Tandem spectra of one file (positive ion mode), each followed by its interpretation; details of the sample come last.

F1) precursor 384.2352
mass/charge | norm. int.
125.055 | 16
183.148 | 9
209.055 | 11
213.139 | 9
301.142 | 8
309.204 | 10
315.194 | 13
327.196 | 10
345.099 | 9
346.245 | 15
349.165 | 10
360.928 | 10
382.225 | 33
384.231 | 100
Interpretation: Unassigned. Elutes at 3.3 min.

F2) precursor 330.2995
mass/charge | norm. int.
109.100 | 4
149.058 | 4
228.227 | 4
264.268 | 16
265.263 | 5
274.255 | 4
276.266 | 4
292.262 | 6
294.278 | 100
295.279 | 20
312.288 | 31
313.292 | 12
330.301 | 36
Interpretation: C19H40NO3+; most likely C19H39NO3 as [M+H]+. No structure assigned. (p = 0.94). Elutes at 5.1 min.
Annotated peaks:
  264.268 = C18H34N+ (loss of CH6O3)
  276.266 = C19H34N+ (loss of 3 H2O)
  294.278 = C19H36NO+ (loss of 2 H2O)
  312.288 = C19H38NO2+ (loss of H2O)
  330.301 = C19H40NO3+ (precursor)

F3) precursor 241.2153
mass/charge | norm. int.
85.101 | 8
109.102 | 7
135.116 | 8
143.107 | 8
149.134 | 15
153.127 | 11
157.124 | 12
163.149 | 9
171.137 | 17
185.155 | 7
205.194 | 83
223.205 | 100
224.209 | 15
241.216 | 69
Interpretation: C15H29O2+; most likely C15H28O2 as [M+H]+. No structure assigned. (p = 0.94). Elutes at 6.8 min.
Annotated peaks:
  85.101 = C6H13+
  143.107 = C8H15O2+ (loss of C7H14)
  153.127 = C10H17O+ (loss of C5H12O)
  163.149 = C12H19+ (loss of C3H10O2)
  171.137 = C10H19O2+ (loss of C5H10)
  185.155 = C11H21O2+ (loss of C4H8)
  205.194 = C15H25+ (loss of 2 H2O)
  223.205 = C15H27O+ (loss of H2O)
  241.216 = C15H29O2+ (precursor)

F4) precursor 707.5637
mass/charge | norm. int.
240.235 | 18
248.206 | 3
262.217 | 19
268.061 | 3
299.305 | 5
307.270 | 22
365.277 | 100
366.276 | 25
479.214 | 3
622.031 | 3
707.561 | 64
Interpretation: The ion is C38H76N4NaO6+. Likely class: Carboxylic acids and derivatives. (p = 0.98). Elutes at 4.6 min.
Annotated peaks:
  262.217 = C17H28NO+
  299.305 = C18H39N2O+
  707.561 = C38H76N4NaO6+ (precursor)

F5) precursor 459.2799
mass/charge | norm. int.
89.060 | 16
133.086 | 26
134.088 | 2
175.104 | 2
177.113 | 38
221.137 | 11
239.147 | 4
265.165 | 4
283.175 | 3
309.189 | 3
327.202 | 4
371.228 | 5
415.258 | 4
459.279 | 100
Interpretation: [M+H]+ of decaethylene glycol (C20H42O11); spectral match. OCCOCCOCCOCCOCCOCCOCCOCCOCCOCCO. Belongs to Organic oxygen compounds > Organooxygen compounds. Elutes at 2.7 min.
Annotated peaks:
  89.060 = C4H9O2+
  133.086 = C6H13O3+
  177.113 = C8H17O4+
  221.137 = C10H21O5+
  239.147 = C10H23O6+
  265.165 = C12H25O6+
  283.175 = C12H27O7+
  309.189 = C14H29O7+
  327.202 = C14H31O8+
  371.228 = C16H35O9+ (loss of C4H8O2)
  459.279 = C20H43O11+ (precursor)

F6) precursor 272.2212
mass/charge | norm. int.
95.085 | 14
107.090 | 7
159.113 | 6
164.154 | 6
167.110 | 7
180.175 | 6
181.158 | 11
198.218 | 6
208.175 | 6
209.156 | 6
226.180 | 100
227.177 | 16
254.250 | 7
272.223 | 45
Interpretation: C15H30NO3+; most likely C15H29NO3 as [M+H]+. No structure assigned. (p = 0.93). Elutes at 5.2 min.
Annotated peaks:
  95.085 = C7H11+
  180.175 = C12H22N+ (loss of C3H8O3)
  181.158 = C12H21O+ (loss of C3H9NO2)
  226.180 = C13H24NO2+ (loss of C2H6O)
  272.223 = C15H30NO3+ (precursor)

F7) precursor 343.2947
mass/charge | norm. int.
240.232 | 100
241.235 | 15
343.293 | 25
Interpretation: The ion is C19H39N2O3+. Likely class: Carboxylic acids and derivatives. (p = 1.00). Elutes at 4.7 min.
Annotated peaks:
  240.232 = C15H30NO+
  343.293 = C19H39N2O3+ (precursor)

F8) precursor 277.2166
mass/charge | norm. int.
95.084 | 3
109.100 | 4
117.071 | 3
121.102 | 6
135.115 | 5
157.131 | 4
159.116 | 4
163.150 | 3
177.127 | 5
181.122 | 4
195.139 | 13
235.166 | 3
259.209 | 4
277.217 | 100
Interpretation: The ion is C18H29O2+. (p = 0.99). Elutes at 5.9 min.
Annotated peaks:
  95.084 = C7H11+
  109.100 = C8H13+
  117.071 = C9H9+
  121.102 = C9H13+
  159.116 = C12H15+
  177.127 = C12H17O+
  181.122 = C11H17O2+ (loss of C7H12)
  195.139 = C12H19O2+ (loss of C6H10)
  277.217 = C18H29O2+ (precursor)

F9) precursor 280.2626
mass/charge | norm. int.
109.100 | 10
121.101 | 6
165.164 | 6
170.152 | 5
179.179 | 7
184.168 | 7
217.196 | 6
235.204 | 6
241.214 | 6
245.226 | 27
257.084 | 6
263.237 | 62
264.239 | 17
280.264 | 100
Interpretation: The ion is C18H34NO+. (p = 1.00). Elutes at 6.8 min.
Annotated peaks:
  109.100 = C8H13+
  121.101 = C9H13+
  165.164 = C12H21+
  170.152 = C10H20NO+
  179.179 = C13H23+
  184.168 = C11H22NO+ (loss of C7H12)
  217.196 = C16H25+ (loss of C2H9NO)
  235.204 = C16H27O+ (loss of C2H7N)
  245.226 = C18H29+ (loss of H2O + NH3)
  263.237 = C18H31O+ (loss of NH3)
  280.264 = C18H34NO+ (precursor)

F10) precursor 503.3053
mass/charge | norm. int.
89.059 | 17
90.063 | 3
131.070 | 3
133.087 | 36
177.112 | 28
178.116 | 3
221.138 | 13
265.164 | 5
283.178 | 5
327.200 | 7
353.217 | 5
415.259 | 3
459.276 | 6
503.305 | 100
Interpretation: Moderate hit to undecaethylene glycol, O(CCOCCOCCOCCOCCO)CCOCCOCCOCCOCCOCCO; C22H46O12 as [M+H]+. The formula is firmer than the structure. Compound class: Organic oxygen compounds / Organooxygen compounds. Elutes at 2.8 min.
Annotated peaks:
  89.059 = C4H9O2+
  131.070 = C6H11O3+
  133.087 = C6H13O3+
  177.112 = C8H17O4+
  221.138 = C10H21O5+
  265.164 = C12H25O6+
  327.200 = C14H31O8+
  503.305 = C22H47O12+ (precursor)

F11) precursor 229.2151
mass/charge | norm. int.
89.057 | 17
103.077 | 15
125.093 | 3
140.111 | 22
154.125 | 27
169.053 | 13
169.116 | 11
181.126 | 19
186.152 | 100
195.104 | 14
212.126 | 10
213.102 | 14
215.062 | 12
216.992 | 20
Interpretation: No annotation. Elutes at 3.2 min.

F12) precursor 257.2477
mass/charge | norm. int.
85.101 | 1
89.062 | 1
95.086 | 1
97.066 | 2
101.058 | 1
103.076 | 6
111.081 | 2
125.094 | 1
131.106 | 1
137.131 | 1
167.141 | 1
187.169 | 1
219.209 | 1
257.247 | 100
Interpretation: C16H33O2+; most likely C16H32O2 as [M+H]+. No structure assigned. Likely class: Fatty Acyls. (p = 0.91). Elutes at 7.6 min.
Annotated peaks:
  85.101 = C6H13+
  95.086 = C7H11+
  97.066 = C6H9O+
  103.076 = C5H11O2+
  111.081 = C7H11O+
  131.106 = C7H15O2+
  137.131 = C10H17+
  187.169 = C11H23O2+ (loss of C5H10)
  257.247 = C16H33O2+ (precursor)
Candidates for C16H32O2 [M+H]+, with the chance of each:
  Methyl pentadecanoate, CCCCCCCCCCCCCCC(=O)OC, p=24%
  Palmitic acid, CCCCCCCCCCCCCCCC(=O)O, p=4%
  9,13-dimethyltetradecanoic acid, CC(C)CCCC(C)CCCCCCCC(=O)O, p=3%
  something else, p=69%

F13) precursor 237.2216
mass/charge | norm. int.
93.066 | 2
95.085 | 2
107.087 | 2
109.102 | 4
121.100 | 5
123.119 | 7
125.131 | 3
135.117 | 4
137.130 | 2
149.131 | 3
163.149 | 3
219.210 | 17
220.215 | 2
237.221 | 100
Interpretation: The ion is C16H29O+. May be an in-source fragment. (p = 1.00). Elutes at 7.2 min.
Annotated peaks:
  95.085 = C7H11+
  109.102 = C8H13+
  121.100 = C9H13+
  135.117 = C10H15+
  149.131 = C11H17+ (loss of C5H12O)
  163.149 = C12H19+ (loss of C4H10O)
  219.210 = C16H27+ (loss of H2O)
  237.221 = C16H29O+ (precursor)

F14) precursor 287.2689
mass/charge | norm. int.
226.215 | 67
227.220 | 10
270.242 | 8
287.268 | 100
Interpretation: C16H35N2O2+; most likely C16H34N2O2 as [M+H]+. No structure assigned. (p = 0.99). Elutes at 4.5 min.
Annotated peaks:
  226.215 = C14H28NO+ (loss of C2H7NO)
  270.242 = C16H32NO2+ (loss of NH3)
  287.268 = C16H35N2O2+ (precursor)
Candidates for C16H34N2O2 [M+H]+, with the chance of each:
  N-[2-(2-hydroxyethylamino)ethyl]dodecanamide, CCCCCCCCCCCC(=O)NCCNCCO, p=47%
  N-(2-aminoethyl)-N-(2-hydroxyethyl)dodecanamide, CCCCCCCCCCCC(=O)N(CCN)CCO, p=5%
  something else, p=48%

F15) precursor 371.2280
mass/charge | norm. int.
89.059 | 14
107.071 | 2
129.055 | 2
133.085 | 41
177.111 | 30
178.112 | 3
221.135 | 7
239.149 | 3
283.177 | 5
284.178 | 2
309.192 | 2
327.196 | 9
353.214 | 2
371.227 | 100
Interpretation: The ion is C16H35O9+. Likely class: Organooxygen compounds. May be an in-source fragment. (p = 1.00). Elutes at 2.5 min.
Annotated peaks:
  89.059 = C4H9O2+
  107.071 = C4H11O3+
  133.085 = C6H13O3+
  177.111 = C8H17O4+
  239.149 = C10H23O6+
  309.192 = C14H29O7+ (loss of C2H6O2)
  353.214 = C16H33O8+ (loss of H2O)
  371.227 = C16H35O9+ (precursor)

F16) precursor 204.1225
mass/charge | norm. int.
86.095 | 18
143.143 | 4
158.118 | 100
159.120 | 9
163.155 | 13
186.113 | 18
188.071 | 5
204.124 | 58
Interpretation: The ion is C9H18NO4+. Likely class: Carboxylic acids and derivatives. (p = 0.92). Elutes at 2.6 min.
Annotated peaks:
  86.095 = C5H12N+
  158.118 = C8H16NO2+ (loss of CH2O2)
  186.113 = C9H16NO3+ (loss of H2O)
  204.124 = C9H18NO4+ (precursor)

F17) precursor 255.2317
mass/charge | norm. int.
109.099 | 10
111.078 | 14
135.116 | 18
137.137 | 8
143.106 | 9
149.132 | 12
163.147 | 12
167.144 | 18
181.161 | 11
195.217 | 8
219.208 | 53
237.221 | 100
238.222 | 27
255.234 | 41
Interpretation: The ion is C16H31O2+. Likely class: Lactones. (p = 1.00). Elutes at 6.0 min.
Annotated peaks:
  135.116 = C10H15+
  143.106 = C8H15O2+
  167.144 = C11H19O+ (loss of C5H12O)
  237.221 = C16H29O+ (loss of H2O)
  255.234 = C16H31O2+ (precursor)
Candidates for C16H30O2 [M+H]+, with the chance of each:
  5-hexadecanolide, CCCCCCCCCCCC1CCCC(=O)O1, p=10%
  5-Dodecyldihydro-2(3H)-furanone, CCCCCCCCCCCCC1CCC(=O)O1, p=4%
  something else, p=86%

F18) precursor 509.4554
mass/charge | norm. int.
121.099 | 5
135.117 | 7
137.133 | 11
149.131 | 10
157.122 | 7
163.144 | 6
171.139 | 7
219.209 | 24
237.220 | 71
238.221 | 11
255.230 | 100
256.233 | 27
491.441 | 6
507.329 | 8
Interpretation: The ion is C32H61O4+. (p = 1.00). Elutes at 7.2 min.
Annotated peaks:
  135.117 = C10H15+
  137.133 = C10H17+
  149.131 = C11H17+
  157.122 = C9H17O2+
  171.139 = C10H19O2+
  219.209 = C16H27+
  237.220 = C16H29O+
  255.230 = C16H31O2+
  491.441 = C32H59O3+ (loss of H2O)

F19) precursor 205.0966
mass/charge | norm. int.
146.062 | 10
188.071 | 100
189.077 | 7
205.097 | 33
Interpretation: C11H12N2O2, seen as [M+H]+. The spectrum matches Tryptophan, NC(Cc1c[nH]c2ccccc12)C(=O)O (MSI level 2). The spectrum does not separate it from O=C(O)CNCc1c[nH]c2ccccc12. (Organoheterocyclic compounds > Indoles and derivatives). Elutes at 1.4 min.
Annotated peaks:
  188.071 = C11H10NO2+ (loss of NH3)
  205.097 = C11H13N2O2+ (precursor)

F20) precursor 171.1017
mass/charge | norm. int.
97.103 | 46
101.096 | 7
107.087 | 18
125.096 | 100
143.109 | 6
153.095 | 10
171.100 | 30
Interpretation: The ion is C9H15O3+. (p = 0.98). Elutes at 3.1 min.
Annotated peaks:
  101.096 = C6H13O+ (loss of C3H2O2)
  107.087 = C8H11+ (loss of CH2O2 + H2O)
  125.096 = C8H13O+ (loss of CH2O2)
  171.100 = C9H15O3+ (precursor)

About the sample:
Sample origin: Homo sapiens
Mass spectrometer: maXis
Preparation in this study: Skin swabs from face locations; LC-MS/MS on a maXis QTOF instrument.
Material: facial skin swab
Time: day 14, 88 hours after use
Treatment: Colgate facial cleanser
Study: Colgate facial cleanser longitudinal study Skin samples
